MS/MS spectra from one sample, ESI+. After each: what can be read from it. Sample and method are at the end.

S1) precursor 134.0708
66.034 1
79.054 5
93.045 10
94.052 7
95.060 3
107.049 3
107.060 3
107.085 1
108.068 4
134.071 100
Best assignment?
Composition C7H8N3+; not identified further. Retention time: 703 s.
Annotated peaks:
  66.034: C4H4N+ (C3H4N2 lost)
  79.054: C6H7+ (CHN3 lost)
  93.045: C5H5N2+ (C2H3N lost)
  94.052: C5H6N2+•
  95.060: C5H7N2+ (C2HN lost)
  107.060: C6H7N2+ (HCN lost)
  108.068: C6H8N2+•
  134.071: C7H8N3+ precursor

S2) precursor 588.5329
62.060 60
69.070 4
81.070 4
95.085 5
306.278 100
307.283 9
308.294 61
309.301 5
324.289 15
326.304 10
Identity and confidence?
Likely formula C38H69NO3 ([M+H]+, ion C38H70NO3+). Retention time: 685 s.
Annotated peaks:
  62.060: C2H8NO+
  81.070: C6H9+
  95.085: C7H11+
  306.278: C20H36NO+
  308.294: C20H38NO+
  324.289: C20H38NO2+
  326.304: C20H40NO2+
Structure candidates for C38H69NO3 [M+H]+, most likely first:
  CCCCCC=CCC=CCCCCCCCC(=O)NCCOC(=O)CCCCCCCC=CCCCCCCCC (in silico), p=19%
  something else, p=81%

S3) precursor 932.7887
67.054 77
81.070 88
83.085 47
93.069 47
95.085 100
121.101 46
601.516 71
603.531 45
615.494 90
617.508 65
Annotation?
Best ion formula, uncertain: C57H106NO8+. Retention time: 671 s.
Annotated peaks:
  67.054: C5H7+
  81.070: C6H9+
  83.085: C6H11+
  93.069: C7H9+
  95.085: C7H11+
  121.101: C9H13+
  601.516: C39H69O4+
  603.531: C39H71O4+

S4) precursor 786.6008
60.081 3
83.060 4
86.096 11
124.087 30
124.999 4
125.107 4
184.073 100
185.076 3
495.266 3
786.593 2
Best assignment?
PC 36:2, C44H84NO8P, [M+H]+; phosphatidylcholine by its class-specific fragments. Retention time: 674 s.
Annotated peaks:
  86.096: C5H12N+
  124.999: C2H6O4P+
  184.073: C5H15NO4P+
  786.593: C44H85NO8P+ precursor

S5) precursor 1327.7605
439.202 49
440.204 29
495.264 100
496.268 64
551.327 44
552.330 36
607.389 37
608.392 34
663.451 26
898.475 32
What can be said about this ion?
Unknown. Retention time: 684 s.

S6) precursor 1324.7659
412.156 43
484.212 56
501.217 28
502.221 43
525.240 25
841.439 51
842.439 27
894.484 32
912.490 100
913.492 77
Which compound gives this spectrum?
Not annotated. Retention time: 708 s.

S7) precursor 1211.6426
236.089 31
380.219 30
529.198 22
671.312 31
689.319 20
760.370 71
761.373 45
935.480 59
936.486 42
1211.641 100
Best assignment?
Not annotated. Retention time: 702 s.

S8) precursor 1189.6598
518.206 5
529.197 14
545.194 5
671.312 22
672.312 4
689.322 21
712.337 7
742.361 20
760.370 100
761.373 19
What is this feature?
Not annotated. Retention time: 683 s.

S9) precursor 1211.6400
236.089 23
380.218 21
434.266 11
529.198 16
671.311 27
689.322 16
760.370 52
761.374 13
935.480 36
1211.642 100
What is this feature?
Unassigned. Retention time: 665 s.

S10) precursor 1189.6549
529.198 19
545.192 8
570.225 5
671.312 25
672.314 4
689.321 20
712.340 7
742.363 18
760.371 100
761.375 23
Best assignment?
Unknown. Retention time: 706 s.

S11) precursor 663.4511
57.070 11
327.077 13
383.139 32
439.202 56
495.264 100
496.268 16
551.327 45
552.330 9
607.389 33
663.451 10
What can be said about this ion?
Putatively Tris(2,4-di-tert-butylphenyl)phosphate (C42H63O4P, [M+H]+): CC(C)(C)c1ccc(OP(=O)(Oc2ccc(C(C)(C)C)cc2C(C)(C)C)Oc2ccc(C(C)(C)C)cc2C(C)(C)C)c(C(C)(C)C)c1 Co-elutes with S5, which gives this ion as a fragment: possibly formed in the source. Retention time: 682 s.
Annotated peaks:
  327.077: C18H16O4P+
  383.139: C22H24O4P+
  439.202: C26H32O4P+
  495.264: C30H40O4P+
  551.327: C34H48O4P+
  607.389: C38H56O4P+ (C4H8 lost)
  663.451: C42H64O4P+ precursor

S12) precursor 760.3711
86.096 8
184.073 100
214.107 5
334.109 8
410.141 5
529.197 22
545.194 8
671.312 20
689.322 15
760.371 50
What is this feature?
No annotation. Retention time: 695 s.

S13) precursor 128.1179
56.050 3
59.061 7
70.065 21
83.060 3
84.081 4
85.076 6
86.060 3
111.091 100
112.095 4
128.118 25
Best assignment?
Level 3: related to the [M+H]+ ion of 1-Methylhistamine, Cn1cnc(CCN)c1, with +H2 (+2.0157 Da). Ion C6H14N3+, neutral C6H13N3. The link is tentative. Retention time: 691 s.
Annotated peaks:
  56.050: C3H6N+ (C3H8N2 lost)
  70.065: C4H8N+ (C2H6N2 lost)
  83.060: C4H7N2+ (C2H7N lost)
  84.081: C5H10N+ (CH4N2 lost)
  111.091: C6H11N2+ (NH3 lost)
  128.118: C6H14N3+ precursor

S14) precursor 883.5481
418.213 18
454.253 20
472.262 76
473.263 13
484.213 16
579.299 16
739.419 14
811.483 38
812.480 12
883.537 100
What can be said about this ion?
Unassigned. Retention time: 662 s.

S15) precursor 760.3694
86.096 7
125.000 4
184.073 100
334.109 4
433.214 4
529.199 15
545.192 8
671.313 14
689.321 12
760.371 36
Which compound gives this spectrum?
Unassigned. Retention time: 706 s.

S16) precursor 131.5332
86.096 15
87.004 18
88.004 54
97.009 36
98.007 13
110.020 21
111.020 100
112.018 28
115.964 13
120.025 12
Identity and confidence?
Not annotated. Retention time: 709 s.

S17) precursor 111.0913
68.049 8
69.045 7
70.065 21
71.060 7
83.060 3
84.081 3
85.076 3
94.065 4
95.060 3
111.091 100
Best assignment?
Composition C6H11N2+; not identified further. Retention time: 671 s.
Annotated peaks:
  68.049: C4H6N+ (C2H5N lost)
  69.045: C3H5N2+ (C3H6 lost)
  70.065: C4H8N+ (C2H3N lost)
  71.060: C3H7N2+ (C3H4 lost)
  83.060: C4H7N2+ (C2H4 lost)
  84.081: C5H10N+ (HCN lost)
  85.076: C4H9N2+ (C2H2 lost)
  94.065: C6H8N+ (NH3 lost)
  95.060: C5H7N2+ (CH4 lost)
  111.091: C6H11N2+ precursor

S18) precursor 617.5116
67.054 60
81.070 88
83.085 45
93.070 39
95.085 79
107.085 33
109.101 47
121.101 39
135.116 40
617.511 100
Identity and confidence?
Best ion formula, uncertain: C39H69O5+. Retention time: 661 s.
Annotated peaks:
  67.054: C5H7+
  81.070: C6H9+
  83.085: C6H11+
  93.070: C7H9+
  95.085: C7H11+
  107.085: C8H11+
  109.101: C8H13+
  121.101: C9H13+
  135.116: C10H15+
  617.511: C39H69O5+ precursor

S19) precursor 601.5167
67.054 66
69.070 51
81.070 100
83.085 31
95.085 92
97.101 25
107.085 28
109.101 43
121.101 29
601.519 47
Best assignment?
Likely formula C39H70O5 ([M+H-H2O]+, ion C39H69O4+). Retention time: 694 s.
Annotated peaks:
  67.054: C5H7+
  69.070: C5H9+
  81.070: C6H9+
  83.085: C6H11+
  95.085: C7H11+
  97.101: C7H13+
  107.085: C8H11+
  109.101: C8H13+
  121.101: C9H13+
  601.519: C39H69O4+ precursor

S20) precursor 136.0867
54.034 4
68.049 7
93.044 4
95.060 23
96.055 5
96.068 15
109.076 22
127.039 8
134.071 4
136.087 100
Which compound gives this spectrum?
Composition C7H10N3+; not identified further. Retention time: 698 s.
Annotated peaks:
  54.034: C3H4N+ (C4H6N2 lost)
  68.049: C4H6N+ (C3H4N2 lost)
  93.044: C5H5N2+ (C2H5N lost)
  95.060: C5H7N2+ (C2H3N lost)
  96.055: C4H6N3+ (C3H4 lost)
  109.076: C6H9N2+ (HCN lost)
  136.087: C7H10N3+ precursor

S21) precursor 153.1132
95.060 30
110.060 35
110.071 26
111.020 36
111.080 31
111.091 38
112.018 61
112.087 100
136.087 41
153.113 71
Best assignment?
Composition C7H13N4+; not identified further. Retention time: 686 s.
Annotated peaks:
  95.060: C5H7N2+ (C2H6N2 lost)
  110.071: C5H8N3+ (C2H5N lost)
  111.091: C6H11N2+ (CH2N2 lost)
  112.087: C5H10N3+ (C2H3N lost)
  136.087: C7H10N3+ (NH3 lost)
  153.113: C7H13N4+ precursor

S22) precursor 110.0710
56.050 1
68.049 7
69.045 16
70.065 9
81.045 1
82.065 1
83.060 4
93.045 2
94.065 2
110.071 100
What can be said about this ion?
Composition C5H8N3+; not identified further. Retention time: 660 s.
Annotated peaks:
  56.050: C3H6N+ (C2H2N2 lost)
  68.049: C4H6N+ (CH2N2 lost)
  69.045: C3H5N2+ (C2H3N lost)
  70.065: C4H8N+ (CN2 lost)
  81.045: C4H5N2+ (CH3N lost)
  83.060: C4H7N2+ (HCN lost)
  93.045: C5H5N2+ (NH3 lost)
  110.071: C5H8N3+ precursor

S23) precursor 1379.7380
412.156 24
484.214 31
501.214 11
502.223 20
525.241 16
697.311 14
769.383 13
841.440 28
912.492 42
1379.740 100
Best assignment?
Unassigned. Retention time: 691 s.

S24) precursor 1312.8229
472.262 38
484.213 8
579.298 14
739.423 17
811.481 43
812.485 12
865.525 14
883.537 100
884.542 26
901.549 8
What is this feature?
Unassigned. Retention time: 665 s.

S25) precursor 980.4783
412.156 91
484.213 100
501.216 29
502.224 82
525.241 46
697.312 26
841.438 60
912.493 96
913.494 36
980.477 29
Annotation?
Not annotated. Retention time: 674 s.

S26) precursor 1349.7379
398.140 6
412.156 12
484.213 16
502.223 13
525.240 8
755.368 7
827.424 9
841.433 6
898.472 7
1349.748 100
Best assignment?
No annotation. Retention time: 703 s.

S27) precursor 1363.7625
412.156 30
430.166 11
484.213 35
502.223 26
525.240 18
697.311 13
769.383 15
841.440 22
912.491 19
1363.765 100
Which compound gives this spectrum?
Unknown. Retention time: 676 s.

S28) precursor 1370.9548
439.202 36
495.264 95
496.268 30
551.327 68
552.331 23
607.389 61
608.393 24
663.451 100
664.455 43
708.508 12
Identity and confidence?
Unassigned. Retention time: 677 s.

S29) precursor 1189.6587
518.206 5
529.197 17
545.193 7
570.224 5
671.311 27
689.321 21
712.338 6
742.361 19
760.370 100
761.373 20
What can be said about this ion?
No confident match or formula. Retention time: 671 s.

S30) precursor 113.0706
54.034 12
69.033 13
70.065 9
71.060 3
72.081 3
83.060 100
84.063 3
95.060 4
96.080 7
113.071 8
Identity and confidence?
Composition C5H9N2O+; not identified further. Retention time: 669 s.
Annotated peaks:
  54.034: C3H4N+ (C2H5NO lost)
  69.033: C4H5O+ (CH4N2 lost)
  70.065: C4H8N+ (HNCO lost)
  83.060: C4H7N2+ (CH2O lost)
  95.060: C5H7N2+ (H2O lost)
  113.071: C5H9N2O+ precursor

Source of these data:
Organism: Alternaria
Mass spectrometer: Q Exactive
Study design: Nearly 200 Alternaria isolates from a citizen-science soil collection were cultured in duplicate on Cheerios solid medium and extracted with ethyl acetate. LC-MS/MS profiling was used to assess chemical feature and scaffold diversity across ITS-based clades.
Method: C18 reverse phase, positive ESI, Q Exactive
Time: 3 weeks
Material: fungal culture extract
Extract: ethyl acetate
Dataset: Chemical and Genetic Fungal Diversity
Accession: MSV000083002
